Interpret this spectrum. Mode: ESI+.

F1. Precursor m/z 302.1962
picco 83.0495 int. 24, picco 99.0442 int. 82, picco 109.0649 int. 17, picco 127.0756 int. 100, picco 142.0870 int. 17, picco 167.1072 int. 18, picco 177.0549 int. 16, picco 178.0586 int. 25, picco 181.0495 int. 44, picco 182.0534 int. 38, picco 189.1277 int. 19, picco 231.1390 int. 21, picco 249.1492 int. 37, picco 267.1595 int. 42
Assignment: Ion C15H28NO5+, likely [M+NH4]+ of C15H24O5; structure open. tR 2.8 min.
Peak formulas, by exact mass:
- m/z 83.0495 C5H7O+
- m/z 99.0442 C5H7O2+
- m/z 109.0649 C7H9O+
- m/z 127.0756 C7H11O2+
- m/z 167.1072 C10H15O2+
- m/z 189.1277 C13H17O+
- m/z 231.1390 C15H19O2+ (H9NO3 lost)
- m/z 249.1492 C15H21O3+ (2 H2O + NH3 lost)
- m/z 267.1595 C15H23O4+ (H2O + NH3 lost)

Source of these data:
Source: Homo sapiens
MS platform: Q Exactive
Study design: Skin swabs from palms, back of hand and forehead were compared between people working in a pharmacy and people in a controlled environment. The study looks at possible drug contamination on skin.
Material: skin swab
Dataset: Pharm vs Control Skin study
